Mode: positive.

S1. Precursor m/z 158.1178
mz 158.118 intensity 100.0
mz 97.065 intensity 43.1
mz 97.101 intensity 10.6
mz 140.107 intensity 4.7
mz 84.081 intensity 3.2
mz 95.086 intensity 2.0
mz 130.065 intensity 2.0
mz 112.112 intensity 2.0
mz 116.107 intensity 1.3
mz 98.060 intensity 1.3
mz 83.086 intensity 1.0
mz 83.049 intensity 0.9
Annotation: Likely formula C8H15NO2 ([M+H]+, ion C8H16NO2+). Confidence 0.95. RT 3.5 min.
Peak formulas, by exact mass: 84.081 C5H10N+ (loss of C3H6O2); 95.086 C7H11+ (loss of CH5NO2); 97.065 C6H9O+ (loss of C2H7NO); 97.101 C7H13+ (loss of CH3NO2); 112.112 C7H14N+ (loss of CH2O2); 140.107 C8H14NO+ (loss of H2O); 158.118 C8H16NO2+ precursor

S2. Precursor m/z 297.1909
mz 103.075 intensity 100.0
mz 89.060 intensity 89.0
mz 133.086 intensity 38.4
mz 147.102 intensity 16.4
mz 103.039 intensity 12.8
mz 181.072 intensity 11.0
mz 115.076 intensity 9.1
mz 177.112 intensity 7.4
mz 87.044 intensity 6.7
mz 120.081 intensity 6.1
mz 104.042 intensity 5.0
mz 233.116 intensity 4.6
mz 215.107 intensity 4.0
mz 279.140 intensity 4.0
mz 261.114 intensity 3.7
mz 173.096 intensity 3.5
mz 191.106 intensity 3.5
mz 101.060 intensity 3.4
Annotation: Likely formula C13H28O7 ([M+H]+, ion C13H29O7+). Confidence 0.98. RT 3.6 min.
Possible structures for C13H28O7 [M+H]+ (probability): hexaethylene glycol monomethyl ether, COCCOCCOCCOCCOCCOCCO 0.46; none of these 0.54
Peak formulas, by exact mass: 87.044 C4H7O2+; 89.060 C4H9O2+; 103.039 C4H7O3+; 103.075 C5H11O2+; 115.076 C6H11O2+; 133.086 C6H13O3+; 147.102 C7H15O3+; 177.112 C8H17O4+

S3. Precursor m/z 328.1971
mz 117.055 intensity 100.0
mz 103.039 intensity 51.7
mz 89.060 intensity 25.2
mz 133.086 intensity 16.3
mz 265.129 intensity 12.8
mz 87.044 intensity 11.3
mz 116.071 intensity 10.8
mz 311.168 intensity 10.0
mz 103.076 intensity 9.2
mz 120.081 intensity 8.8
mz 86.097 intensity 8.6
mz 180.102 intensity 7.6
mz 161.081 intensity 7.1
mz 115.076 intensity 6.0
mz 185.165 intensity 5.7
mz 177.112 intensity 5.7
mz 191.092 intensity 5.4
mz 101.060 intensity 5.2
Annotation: The ion is C13H30NO8+. Likely class: Carboxylic acids and derivatives. Confidence 1.00. RT 3.1 min.
Peak formulas, by exact mass: 87.044 C4H7O2+; 89.060 C4H9O2+; 101.060 C5H9O2+; 103.039 C4H7O3+; 103.076 C5H11O2+; 115.076 C6H11O2+; 117.055 C5H9O3+; 133.086 C6H13O3+; 161.081 C7H13O4+; 177.112 C8H17O4+; 180.102 C10H14NO2+; 265.129 C11H21O7+ (loss of C2H9NO)

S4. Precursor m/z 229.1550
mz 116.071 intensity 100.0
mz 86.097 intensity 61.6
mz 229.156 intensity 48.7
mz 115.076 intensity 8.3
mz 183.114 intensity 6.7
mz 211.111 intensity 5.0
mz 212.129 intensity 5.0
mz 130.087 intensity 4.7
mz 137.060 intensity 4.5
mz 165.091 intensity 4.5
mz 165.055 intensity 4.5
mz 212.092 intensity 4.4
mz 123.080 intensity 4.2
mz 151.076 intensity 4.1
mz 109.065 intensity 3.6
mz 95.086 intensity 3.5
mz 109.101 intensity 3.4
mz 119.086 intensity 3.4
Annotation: Likely formula C11H20N2O3 ([M+H]+, ion C11H21N2O3+). Likely class: Carboxylic acids and derivatives. Confidence 0.92. RT 2.3 min.
Possible structures for C11H20N2O3 [M+H]+ (probability): H-Ile-Pro-OH, CCC(C)C(N)C(=O)N1CCCC1C(=O)O 0.27; Leucylproline, CC(C)CC(N)C(=O)N1CCCC1C(=O)O 0.17; none of these 0.56
Peak formulas, by exact mass: 86.097 C5H12N+; 115.076 C6H11O2+; 116.071 C5H10NO2+; 123.080 C8H11O+; 130.087 C6H12NO2+ (loss of C5H9NO); 137.060 C8H9O2+ (loss of C3H12N2O); 151.076 C9H11O2+ (loss of C2H10N2O); 165.091 C10H13O2+ (loss of CH8N2O); 183.114 C9H15N2O2+ (loss of C2H6O); 212.129 C11H18NO3+ (loss of NH3); 229.156 C11H21N2O3+ precursor

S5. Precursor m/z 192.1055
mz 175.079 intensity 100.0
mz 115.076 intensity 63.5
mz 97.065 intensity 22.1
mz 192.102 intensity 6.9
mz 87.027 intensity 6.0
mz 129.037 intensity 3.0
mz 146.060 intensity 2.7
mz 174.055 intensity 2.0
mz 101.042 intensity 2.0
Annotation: The ion is C8H18NO2S+. Confidence 0.99. RT 3.5 min.
Peak formulas, by exact mass: 87.027 C4H7S+; 97.065 C6H9O+ (loss of C2H9NOS); 115.076 C6H11O2+ (loss of C2H7NS); 175.079 C8H15O2S+ (loss of NH3)

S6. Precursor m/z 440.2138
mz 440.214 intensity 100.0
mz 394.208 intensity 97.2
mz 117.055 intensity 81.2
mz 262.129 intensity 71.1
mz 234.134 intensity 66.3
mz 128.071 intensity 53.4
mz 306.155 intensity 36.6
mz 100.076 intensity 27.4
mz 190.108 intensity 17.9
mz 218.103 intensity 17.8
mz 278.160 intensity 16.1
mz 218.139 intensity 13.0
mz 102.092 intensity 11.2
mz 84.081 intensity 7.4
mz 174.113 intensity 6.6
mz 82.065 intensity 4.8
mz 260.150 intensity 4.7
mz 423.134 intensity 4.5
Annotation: Likely formula C18H33NO11 ([M+H]+, ion C18H34NO11+). Likely class: Carboxylic acids and derivatives. Confidence 0.91. RT 3.5 min.
Peak formulas, by exact mass: 82.065 C5H8N+; 84.081 C5H10N+; 100.076 C5H10NO+; 102.092 C5H12NO+; 117.055 C5H9O3+; 128.071 C6H10NO2+; 174.113 C8H16NO3+; 190.108 C8H16NO4+; 218.103 C9H16NO5+; 218.139 C10H20NO4+; 234.134 C10H20NO5+; 260.150 C12H22NO5+; 262.129 C11H20NO6+; 278.160 C12H24NO6+; 306.155 C13H24NO7+; 394.208 C17H32NO9+ (loss of CH2O2); 440.214 C18H34NO11+ precursor

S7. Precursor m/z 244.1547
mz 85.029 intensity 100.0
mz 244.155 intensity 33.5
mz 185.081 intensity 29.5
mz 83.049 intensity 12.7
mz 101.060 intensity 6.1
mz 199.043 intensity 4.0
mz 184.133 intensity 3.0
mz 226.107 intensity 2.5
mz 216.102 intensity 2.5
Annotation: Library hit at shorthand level: CAR 5:1 | C12H22NO4 | [M]+. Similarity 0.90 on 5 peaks. RT 3.0 min.
Peak formulas, by exact mass: 83.049 C5H7O+; 85.029 C4H5O2+; 101.060 C5H9O2+; 185.081 C9H13O4+ (loss of C3H9N); 244.155 C12H22NO4+ precursor

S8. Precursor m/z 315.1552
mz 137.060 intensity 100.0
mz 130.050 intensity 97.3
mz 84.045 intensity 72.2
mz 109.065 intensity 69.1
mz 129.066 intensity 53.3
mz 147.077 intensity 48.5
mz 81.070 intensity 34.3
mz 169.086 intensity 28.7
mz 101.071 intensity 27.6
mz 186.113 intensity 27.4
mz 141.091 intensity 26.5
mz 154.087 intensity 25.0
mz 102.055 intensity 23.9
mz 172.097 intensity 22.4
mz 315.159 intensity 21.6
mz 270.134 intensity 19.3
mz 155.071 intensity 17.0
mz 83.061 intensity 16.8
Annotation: Likely formula C14H22N2O6 ([M+H]+, ion C14H23N2O6+). Likely class: Carboxylic acids and derivatives. Confidence 0.94. RT 3.8 min.
Peak formulas, by exact mass: 81.070 C6H9+; 83.061 C4H7N2+; 84.045 C4H6NO+; 101.071 C4H9N2O+; 102.055 C4H8NO2+; 109.065 C7H9O+; 129.066 C5H9N2O2+; 130.050 C5H8NO3+; 137.060 C8H9O2+; 141.091 C8H13O2+; 147.077 C5H11N2O3+; 154.087 C8H12NO2+; 155.071 C8H11O3+; 169.086 C9H13O3+; 172.097 C8H14NO3+; 186.113 C9H16NO3+; 270.134 C13H20NO5+ (loss of CH3NO); 315.159 C14H23N2O6+ precursor

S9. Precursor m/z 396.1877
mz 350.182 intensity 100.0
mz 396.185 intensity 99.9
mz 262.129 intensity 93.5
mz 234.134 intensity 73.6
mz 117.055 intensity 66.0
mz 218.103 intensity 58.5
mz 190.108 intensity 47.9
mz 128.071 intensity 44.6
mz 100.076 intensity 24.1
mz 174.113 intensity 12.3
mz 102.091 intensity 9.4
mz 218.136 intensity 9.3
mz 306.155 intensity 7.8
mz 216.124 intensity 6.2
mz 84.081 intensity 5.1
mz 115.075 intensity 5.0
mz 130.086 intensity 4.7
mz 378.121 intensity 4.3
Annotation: Likely formula C16H29NO10 ([M+H]+, ion C16H30NO10+). Likely class: Carboxylic acids and derivatives. Confidence 0.97. RT 3.1 min.
Peak formulas, by exact mass: 84.081 C5H10N+; 100.076 C5H10NO+; 102.091 C5H12NO+; 115.075 C6H11O2+; 117.055 C5H9O3+; 128.071 C6H10NO2+; 130.086 C6H12NO2+; 174.113 C8H16NO3+; 190.108 C8H16NO4+; 216.124 C10H18NO4+; 218.103 C9H16NO5+; 234.134 C10H20NO5+; 262.129 C11H20NO6+; 306.155 C13H24NO7+ (loss of C3H6O3); 350.182 C15H28NO8+ (loss of CH2O2); 396.185 C16H30NO10+ precursor

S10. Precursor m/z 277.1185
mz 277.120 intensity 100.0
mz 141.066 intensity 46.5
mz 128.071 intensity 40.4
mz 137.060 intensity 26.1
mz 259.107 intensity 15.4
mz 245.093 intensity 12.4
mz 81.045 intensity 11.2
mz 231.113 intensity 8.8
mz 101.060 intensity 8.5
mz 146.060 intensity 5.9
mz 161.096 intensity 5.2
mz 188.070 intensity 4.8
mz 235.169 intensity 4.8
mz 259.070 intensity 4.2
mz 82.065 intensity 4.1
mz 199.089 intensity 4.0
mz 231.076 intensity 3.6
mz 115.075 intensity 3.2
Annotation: The ion is C14H17N2O4+. Confidence 1.00. RT 2.8 min.
Peak formulas, by exact mass: 81.045 C4H5N2+; 82.065 C5H8N+; 101.060 C5H9O2+; 115.075 C6H11O2+; 128.071 C6H10NO2+; 137.060 C8H9O2+; 141.066 C6H9N2O2+; 146.060 C9H8NO+; 161.096 C11H13O+; 231.076 C12H11N2O3+ (loss of C2H6O); 231.113 C13H15N2O2+ (loss of CH2O2); 245.093 C13H13N2O3+ (loss of CH4O); 259.107 C14H15N2O3+ (loss of H2O); 277.120 C14H17N2O4+ precursor

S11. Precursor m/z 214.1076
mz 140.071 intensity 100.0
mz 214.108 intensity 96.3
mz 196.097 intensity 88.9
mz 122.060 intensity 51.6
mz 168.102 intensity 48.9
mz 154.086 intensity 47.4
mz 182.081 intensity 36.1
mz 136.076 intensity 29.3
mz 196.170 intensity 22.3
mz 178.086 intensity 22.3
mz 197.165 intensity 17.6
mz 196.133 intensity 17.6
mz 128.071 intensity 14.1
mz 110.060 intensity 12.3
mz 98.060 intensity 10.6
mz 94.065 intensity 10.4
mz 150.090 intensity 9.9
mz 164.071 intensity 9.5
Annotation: Likely formula C10H15NO4 ([M+H]+, ion C10H16NO4+). Confidence 0.85. RT 2.6 min.
Peak formulas, by exact mass: 94.065 C6H8N+; 98.060 C5H8NO+; 110.060 C6H8NO+; 122.060 C7H8NO+ (loss of C3H8O3); 128.071 C6H10NO2+ (loss of C4H6O2); 136.076 C8H10NO+ (loss of C2H6O3); 140.071 C7H10NO2+ (loss of C3H6O2); 154.086 C8H12NO2+ (loss of C2H4O2); 164.071 C9H10NO2+ (loss of CH6O2); 168.102 C9H14NO2+ (loss of CH2O2); 178.086 C10H12NO2+ (loss of 2 H2O); 182.081 C9H12NO3+ (loss of CH4O); 196.097 C10H14NO3+ (loss of H2O); 214.108 C10H16NO4+ precursor

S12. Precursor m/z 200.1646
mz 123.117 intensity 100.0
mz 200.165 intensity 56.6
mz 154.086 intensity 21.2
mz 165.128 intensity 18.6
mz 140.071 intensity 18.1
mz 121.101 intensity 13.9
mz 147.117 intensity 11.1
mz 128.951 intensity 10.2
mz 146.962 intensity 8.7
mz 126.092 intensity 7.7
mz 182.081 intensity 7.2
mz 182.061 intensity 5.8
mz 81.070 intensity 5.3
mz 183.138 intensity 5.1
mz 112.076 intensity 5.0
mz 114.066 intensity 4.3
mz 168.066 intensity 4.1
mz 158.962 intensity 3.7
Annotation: The ion is C11H22NO2+. Confidence 0.94. RT 2.5 min.
Peak formulas, by exact mass: 81.070 C6H9+; 112.076 C6H10NO+ (loss of C5H12O); 121.101 C9H13+ (loss of C2H9NO2); 123.117 C9H15+ (loss of C2H7NO2); 126.092 C7H12NO+ (loss of C4H10O); 147.117 C11H15+ (loss of 2 H2O + NH3); 165.128 C11H17O+ (loss of H2O + NH3); 183.138 C11H19O2+ (loss of NH3); 200.165 C11H22NO2+ precursor

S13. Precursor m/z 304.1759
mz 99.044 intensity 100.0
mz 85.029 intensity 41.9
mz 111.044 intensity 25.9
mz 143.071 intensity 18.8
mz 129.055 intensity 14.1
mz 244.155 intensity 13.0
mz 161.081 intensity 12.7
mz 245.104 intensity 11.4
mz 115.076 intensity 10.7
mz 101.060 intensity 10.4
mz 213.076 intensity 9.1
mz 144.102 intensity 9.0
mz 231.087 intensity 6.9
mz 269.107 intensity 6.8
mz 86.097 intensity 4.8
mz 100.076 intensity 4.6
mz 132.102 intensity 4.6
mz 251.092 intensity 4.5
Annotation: Fragments are those of a acylcarnitine. Mass fits CAR 7:1;O2, C14H25NO6, as [M+H]+. RT 3.2 min.
Peak formulas, by exact mass: 85.029 C4H5O2+; 86.097 C5H12N+; 99.044 C5H7O2+; 100.076 C5H10NO+; 101.060 C5H9O2+; 111.044 C6H7O2+; 115.076 C6H11O2+; 129.055 C6H9O3+; 132.102 C6H14NO2+; 143.071 C7H11O3+; 144.102 C7H14NO2+; 161.081 C7H13O4+; 231.087 C10H15O6+ (loss of C4H11N); 244.155 C12H22NO4+ (loss of C2H4O2)

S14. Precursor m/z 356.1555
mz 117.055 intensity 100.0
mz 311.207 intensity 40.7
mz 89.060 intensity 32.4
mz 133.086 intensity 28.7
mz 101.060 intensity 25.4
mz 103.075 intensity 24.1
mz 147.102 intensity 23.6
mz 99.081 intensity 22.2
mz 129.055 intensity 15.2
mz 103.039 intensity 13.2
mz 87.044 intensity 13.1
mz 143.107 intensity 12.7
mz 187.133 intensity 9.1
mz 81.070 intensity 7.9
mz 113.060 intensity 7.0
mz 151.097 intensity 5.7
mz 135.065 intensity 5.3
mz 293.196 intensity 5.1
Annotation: Likely formula C13H22O10 ([M+NH4]+, ion C13H26NO10+). Confidence 0.92. RT 4.1 min.
Peak formulas, by exact mass: 81.070 C6H9+; 87.044 C4H7O2+; 89.060 C4H9O2+; 99.081 C6H11O+; 101.060 C5H9O2+; 103.039 C4H7O3+; 103.075 C5H11O2+; 113.060 C6H9O2+; 117.055 C5H9O3+; 129.055 C6H9O3+; 133.086 C6H13O3+; 135.065 C5H11O4+; 143.107 C8H15O2+; 147.102 C7H15O3+; 151.097 C6H15O4+; 187.133 C10H19O3+

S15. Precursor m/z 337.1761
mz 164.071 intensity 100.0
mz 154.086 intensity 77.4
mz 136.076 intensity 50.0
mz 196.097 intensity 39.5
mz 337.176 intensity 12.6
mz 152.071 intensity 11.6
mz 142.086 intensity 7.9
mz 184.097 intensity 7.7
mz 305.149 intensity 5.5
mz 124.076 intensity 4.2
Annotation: The ion is C17H25N2O5+. Confidence 0.96. RT 4.4 min.
Peak formulas, by exact mass: 124.076 C7H10NO+; 136.076 C8H10NO+; 142.086 C7H12NO2+; 152.071 C8H10NO2+; 154.086 C8H12NO2+; 164.071 C9H10NO2+; 184.097 C9H14NO3+; 196.097 C10H14NO3+; 305.149 C16H21N2O4+ (loss of CH4O); 337.176 C17H25N2O5+ precursor

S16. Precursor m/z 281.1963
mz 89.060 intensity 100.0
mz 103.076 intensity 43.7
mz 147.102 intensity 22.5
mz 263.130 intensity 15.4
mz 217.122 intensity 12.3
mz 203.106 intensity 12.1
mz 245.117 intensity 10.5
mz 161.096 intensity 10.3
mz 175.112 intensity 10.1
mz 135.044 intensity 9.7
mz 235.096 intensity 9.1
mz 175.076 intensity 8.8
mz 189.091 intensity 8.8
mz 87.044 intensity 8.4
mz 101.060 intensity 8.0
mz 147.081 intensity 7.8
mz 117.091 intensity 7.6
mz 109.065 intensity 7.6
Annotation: Likely formula C13H28O6 ([M+H]+, ion C13H29O6+). Confidence 0.96. RT 4.2 min.
Peak formulas, by exact mass: 87.044 C4H7O2+; 89.060 C4H9O2+; 101.060 C5H9O2+; 103.076 C5H11O2+; 109.065 C7H9O+; 117.091 C6H13O2+; 147.081 C10H11O+; 147.102 C7H15O3+

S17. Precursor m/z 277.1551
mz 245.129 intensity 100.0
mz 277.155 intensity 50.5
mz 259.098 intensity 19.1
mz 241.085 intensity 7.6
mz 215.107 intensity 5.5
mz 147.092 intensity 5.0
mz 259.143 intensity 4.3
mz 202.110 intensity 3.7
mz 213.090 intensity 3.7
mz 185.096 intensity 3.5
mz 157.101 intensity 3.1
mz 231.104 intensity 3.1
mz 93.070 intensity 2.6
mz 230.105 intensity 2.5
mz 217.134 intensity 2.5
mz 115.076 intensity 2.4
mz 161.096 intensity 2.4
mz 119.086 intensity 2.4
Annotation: The ion is C15H21N2O3+. This ion alone may not settle the call. Confidence 0.95. RT 4.0 min.
Peak formulas, by exact mass: 147.092 C9H11N2+; 215.107 C14H15O2+ (loss of CH6N2O); 245.129 C14H17N2O2+ (loss of CH4O); 277.155 C15H21N2O3+ precursor

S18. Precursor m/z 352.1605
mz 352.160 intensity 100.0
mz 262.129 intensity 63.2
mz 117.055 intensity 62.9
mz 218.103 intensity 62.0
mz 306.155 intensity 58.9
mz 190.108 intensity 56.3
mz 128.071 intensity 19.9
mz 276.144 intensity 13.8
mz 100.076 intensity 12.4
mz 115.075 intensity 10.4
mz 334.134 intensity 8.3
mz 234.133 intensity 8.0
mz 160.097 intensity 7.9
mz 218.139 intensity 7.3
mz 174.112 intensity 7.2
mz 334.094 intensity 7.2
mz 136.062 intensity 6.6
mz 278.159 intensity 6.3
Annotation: The ion is C14H26NO9+. Likely class: Carboxylic acids and derivatives. Confidence 1.00. RT 2.7 min.
Peak formulas, by exact mass: 100.076 C5H10NO+; 115.075 C6H11O2+; 117.055 C5H9O3+; 128.071 C6H10NO2+; 160.097 C7H14NO3+; 174.112 C8H16NO3+; 190.108 C8H16NO4+; 218.103 C9H16NO5+; 218.139 C10H20NO4+; 234.133 C10H20NO5+; 262.129 C11H20NO6+ (loss of C3H6O3); 276.144 C12H22NO6+ (loss of C2H4O3); 306.155 C13H24NO7+ (loss of CH2O2); 352.160 C14H26NO9+ precursor

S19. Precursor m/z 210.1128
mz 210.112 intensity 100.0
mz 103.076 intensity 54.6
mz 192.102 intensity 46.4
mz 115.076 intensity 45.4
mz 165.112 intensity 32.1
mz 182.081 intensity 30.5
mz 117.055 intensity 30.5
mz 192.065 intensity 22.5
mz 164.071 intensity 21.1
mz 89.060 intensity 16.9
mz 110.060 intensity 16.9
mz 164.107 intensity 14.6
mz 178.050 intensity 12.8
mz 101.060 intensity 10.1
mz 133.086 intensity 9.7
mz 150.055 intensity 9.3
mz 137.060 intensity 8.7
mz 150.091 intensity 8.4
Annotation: Likely formula C11H15NO3 ([M+H]+, ion C11H16NO3+). Confidence 0.78. RT 2.0 min.
Peak formulas, by exact mass: 101.060 C5H9O2+; 103.076 C5H11O2+; 110.060 C6H8NO+; 115.076 C6H11O2+ (loss of C5H5NO); 117.055 C5H9O3+ (loss of C6H7N); 137.060 C8H9O2+ (loss of C3H7NO); 150.055 C8H8NO2+ (loss of C3H8O); 150.091 C9H12NO+ (loss of C2H4O2); 164.071 C9H10NO2+ (loss of C2H6O); 164.107 C10H14NO+ (loss of CH2O2); 182.081 C9H12NO3+ (loss of C2H4); 192.102 C11H14NO2+ (loss of H2O); 210.112 C11H16NO3+ precursor

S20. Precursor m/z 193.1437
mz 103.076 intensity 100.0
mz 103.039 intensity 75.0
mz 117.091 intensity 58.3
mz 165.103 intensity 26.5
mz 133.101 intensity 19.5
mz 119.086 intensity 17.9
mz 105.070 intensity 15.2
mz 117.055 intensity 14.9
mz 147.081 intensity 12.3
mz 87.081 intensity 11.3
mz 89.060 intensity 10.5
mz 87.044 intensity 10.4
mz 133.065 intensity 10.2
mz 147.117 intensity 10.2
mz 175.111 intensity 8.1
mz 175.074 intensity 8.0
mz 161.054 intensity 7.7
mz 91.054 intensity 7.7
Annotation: Likely formula C9H20O4 ([M+H]+, ion C9H21O4+). Likely class: Organooxygen compounds. Confidence 0.98. RT 3.2 min.
Peak formulas, by exact mass: 87.044 C4H7O2+; 87.081 C5H11O+; 89.060 C4H9O2+; 91.054 C7H7+; 103.039 C4H7O3+ (loss of C5H14O); 103.076 C5H11O2+ (loss of C4H10O2); 105.070 C8H9+ (loss of CH12O4); 117.091 C6H13O2+ (loss of C3H8O2)

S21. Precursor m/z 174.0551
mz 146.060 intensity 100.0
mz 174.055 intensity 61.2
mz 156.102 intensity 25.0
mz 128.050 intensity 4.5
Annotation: Likely formula C10H7NO2 ([M+H]+, ion C10H8NO2+). Confidence 0.96. RT 2.8 min.
Possible structures for C10H7NO2 [M+H]+ (probability): 2-quinolinecarboxylic acid, O=C(O)c1ccc2ccccc2n1 0.47; none of these 0.53
Peak formulas, by exact mass: 128.050 C9H6N+ (loss of CH2O2); 146.060 C9H8NO+ (loss of CO); 174.055 C10H8NO2+ precursor

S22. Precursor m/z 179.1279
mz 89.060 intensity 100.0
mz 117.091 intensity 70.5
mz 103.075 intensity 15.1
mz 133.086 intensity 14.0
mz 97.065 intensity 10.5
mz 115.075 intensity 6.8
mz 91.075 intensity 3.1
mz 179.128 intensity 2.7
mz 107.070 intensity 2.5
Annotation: The ion is C8H19O4+. Confidence 1.00. RT 2.9 min.
Peak formulas, by exact mass: 89.060 C4H9O2+ (loss of C4H10O2); 97.065 C6H9O+ (loss of C2H10O3); 103.075 C5H11O2+ (loss of C3H8O2); 115.075 C6H11O2+ (loss of C2H8O2); 117.091 C6H13O2+ (loss of C2H6O2); 133.086 C6H13O3+ (loss of C2H6O); 179.128 C8H19O4+ precursor

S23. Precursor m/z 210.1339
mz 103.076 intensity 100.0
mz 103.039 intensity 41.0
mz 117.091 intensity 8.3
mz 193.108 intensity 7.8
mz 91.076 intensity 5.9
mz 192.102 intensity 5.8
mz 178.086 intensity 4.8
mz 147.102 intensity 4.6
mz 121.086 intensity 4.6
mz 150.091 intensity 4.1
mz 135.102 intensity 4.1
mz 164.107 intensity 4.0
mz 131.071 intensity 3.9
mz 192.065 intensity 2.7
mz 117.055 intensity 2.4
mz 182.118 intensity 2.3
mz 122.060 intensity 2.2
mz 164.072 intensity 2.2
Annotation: The ion is C8H20NO5+. Confidence 0.99. RT 3.1 min.
Peak formulas, by exact mass: 91.076 C4H11O2+; 103.039 C4H7O3+; 103.076 C5H11O2+; 117.091 C6H13O2+ (loss of C2H7NO3); 121.086 C5H13O3+ (loss of C3H7NO2); 135.102 C6H15O3+ (loss of C2H5NO2); 147.102 C7H15O3+ (loss of CH5NO2); 193.108 C8H17O5+ (loss of NH3)

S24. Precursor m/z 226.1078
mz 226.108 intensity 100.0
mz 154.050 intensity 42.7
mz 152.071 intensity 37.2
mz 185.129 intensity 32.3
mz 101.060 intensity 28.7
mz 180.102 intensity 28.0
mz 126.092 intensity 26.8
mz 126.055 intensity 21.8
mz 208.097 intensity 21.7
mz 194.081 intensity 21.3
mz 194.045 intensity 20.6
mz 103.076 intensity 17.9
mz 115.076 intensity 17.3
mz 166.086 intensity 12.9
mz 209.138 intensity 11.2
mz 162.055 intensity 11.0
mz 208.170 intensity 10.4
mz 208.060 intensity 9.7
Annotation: Likely formula C11H15NO4 ([M+H]+, ion C11H16NO4+). Confidence 0.92. RT 3.2 min.
Possible structures for C11H15NO4 [M+H]+ (probability): 3-methoxypropyl 5-amino-2-hydroxybenzoate, COCCCOC(=O)c1cc(N)ccc1O 0.14; CC(O)C(C)OC(=O)c1cc(N)ccc1O (in silico) 0.13; none of these 0.73
Peak formulas, by exact mass: 101.060 C5H9O2+; 103.076 C5H11O2+; 115.076 C6H11O2+; 126.055 C6H8NO2+; 126.092 C7H12NO+; 152.071 C8H10NO2+ (loss of C3H6O2); 154.050 C7H8NO3+ (loss of C4H8O); 162.055 C9H8NO2+ (loss of C2H8O2); 166.086 C9H12NO2+ (loss of C2H4O2); 180.102 C10H14NO2+ (loss of CH2O2); 194.081 C10H12NO3+ (loss of CH4O); 208.097 C11H14NO3+ (loss of H2O); 226.108 C11H16NO4+ precursor

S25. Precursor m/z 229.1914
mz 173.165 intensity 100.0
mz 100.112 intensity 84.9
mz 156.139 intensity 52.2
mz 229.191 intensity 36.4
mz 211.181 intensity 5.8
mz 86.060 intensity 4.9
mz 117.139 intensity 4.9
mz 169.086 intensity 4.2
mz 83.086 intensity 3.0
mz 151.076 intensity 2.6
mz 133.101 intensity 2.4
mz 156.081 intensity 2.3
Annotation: The ion is C12H25N2O2+. Likely class: Carboxylic acids and derivatives. Confidence 1.00. RT 4.2 min.
Peak formulas, by exact mass: 86.060 C4H8NO+; 100.112 C6H14N+; 117.139 C6H17N2+; 156.139 C9H18NO+ (loss of C3H7NO); 173.165 C9H21N2O+ (loss of C3H4O); 211.181 C12H23N2O+ (loss of H2O); 229.191 C12H25N2O2+ precursor

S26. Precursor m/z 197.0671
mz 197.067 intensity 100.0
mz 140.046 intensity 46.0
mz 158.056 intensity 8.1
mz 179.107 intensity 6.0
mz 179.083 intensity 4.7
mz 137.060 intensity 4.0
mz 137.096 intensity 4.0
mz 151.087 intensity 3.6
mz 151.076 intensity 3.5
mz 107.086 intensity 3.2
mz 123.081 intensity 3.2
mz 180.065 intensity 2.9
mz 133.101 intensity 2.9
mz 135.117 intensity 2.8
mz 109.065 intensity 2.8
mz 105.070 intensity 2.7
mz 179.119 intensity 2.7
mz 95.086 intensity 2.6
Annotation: Likely formula C7H8N4O3 ([M+H]+, ion C7H9N4O3+). Confidence 0.98. RT 2.3 min.
Possible structures for C7H8N4O3 [M+H]+ (probability): 1,7-dimethyluric acid, Cn1c(=O)[nH]c2[nH]c(=O)n(C)c2c1=O 0.16; none of these 0.84
Peak formulas, by exact mass: 140.046 C5H6N3O2+ (loss of C2H3NO); 158.056 C5H8N3O3+ (loss of C2HN); 197.067 C7H9N4O3+ precursor

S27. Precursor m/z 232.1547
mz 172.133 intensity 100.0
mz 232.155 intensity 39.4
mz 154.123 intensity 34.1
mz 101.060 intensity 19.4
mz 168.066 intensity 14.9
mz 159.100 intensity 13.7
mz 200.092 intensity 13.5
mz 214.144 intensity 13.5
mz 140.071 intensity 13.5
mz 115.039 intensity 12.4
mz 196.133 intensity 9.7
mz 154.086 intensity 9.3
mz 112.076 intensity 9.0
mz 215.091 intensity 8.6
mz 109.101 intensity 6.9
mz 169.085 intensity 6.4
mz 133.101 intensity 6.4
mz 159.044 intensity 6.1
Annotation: The ion is C11H22NO4+. Confidence 0.96. RT 3.5 min.
Peak formulas, by exact mass: 101.060 C5H9O2+; 109.101 C8H13+; 112.076 C6H10NO+; 115.039 C5H7O3+; 133.101 C10H13+ (loss of CH9NO4); 154.086 C8H12NO2+ (loss of C3H10O2); 154.123 C9H16NO+ (loss of C2H6O3); 169.085 C9H13O3+ (loss of C2H9NO); 172.133 C9H18NO2+ (loss of C2H4O2); 196.133 C11H18NO2+ (loss of 2 H2O); 214.144 C11H20NO3+ (loss of H2O); 232.155 C11H22NO4+ precursor

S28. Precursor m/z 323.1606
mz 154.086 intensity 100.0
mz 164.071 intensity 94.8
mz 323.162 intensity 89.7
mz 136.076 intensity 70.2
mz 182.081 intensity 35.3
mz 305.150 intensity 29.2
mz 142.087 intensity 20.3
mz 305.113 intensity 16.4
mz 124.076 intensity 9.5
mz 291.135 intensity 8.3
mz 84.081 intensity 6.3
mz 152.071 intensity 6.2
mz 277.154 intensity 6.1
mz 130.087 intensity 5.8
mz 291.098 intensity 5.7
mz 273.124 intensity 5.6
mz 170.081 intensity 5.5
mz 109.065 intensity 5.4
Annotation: The ion is C16H23N2O5+. Confidence 0.95. RT 3.5 min.
Peak formulas, by exact mass: 84.081 C5H10N+; 109.065 C7H9O+; 124.076 C7H10NO+; 130.087 C6H12NO2+; 136.076 C8H10NO+; 142.087 C7H12NO2+; 152.071 C8H10NO2+; 154.086 C8H12NO2+; 164.071 C9H10NO2+; 170.081 C8H12NO3+; 182.081 C9H12NO3+; 273.124 C15H17N2O3+ (loss of CH6O2); 291.135 C15H19N2O4+ (loss of CH4O); 305.150 C16H21N2O4+ (loss of H2O); 323.162 C16H23N2O5+ precursor

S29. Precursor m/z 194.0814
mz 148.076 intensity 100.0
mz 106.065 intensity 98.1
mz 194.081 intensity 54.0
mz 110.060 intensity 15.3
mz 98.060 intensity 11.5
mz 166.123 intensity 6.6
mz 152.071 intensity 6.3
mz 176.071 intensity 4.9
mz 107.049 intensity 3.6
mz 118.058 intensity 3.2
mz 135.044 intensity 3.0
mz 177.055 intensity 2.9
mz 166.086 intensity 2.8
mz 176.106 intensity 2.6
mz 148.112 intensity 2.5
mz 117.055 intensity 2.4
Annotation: The ion is C10H12NO3+. Confidence 1.00. RT 3.6 min.
Peak formulas, by exact mass: 98.060 C5H8NO+ (loss of C5H4O2); 106.065 C7H8N+ (loss of C3H4O3); 110.060 C6H8NO+ (loss of C4H4O2); 148.076 C9H10NO+ (loss of CH2O2); 152.071 C8H10NO2+ (loss of C2H2O); 176.071 C10H10NO2+ (loss of H2O); 194.081 C10H12NO3+ precursor

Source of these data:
Source given for the study: environmental samples
Acquired on: Q Exactive
Preparation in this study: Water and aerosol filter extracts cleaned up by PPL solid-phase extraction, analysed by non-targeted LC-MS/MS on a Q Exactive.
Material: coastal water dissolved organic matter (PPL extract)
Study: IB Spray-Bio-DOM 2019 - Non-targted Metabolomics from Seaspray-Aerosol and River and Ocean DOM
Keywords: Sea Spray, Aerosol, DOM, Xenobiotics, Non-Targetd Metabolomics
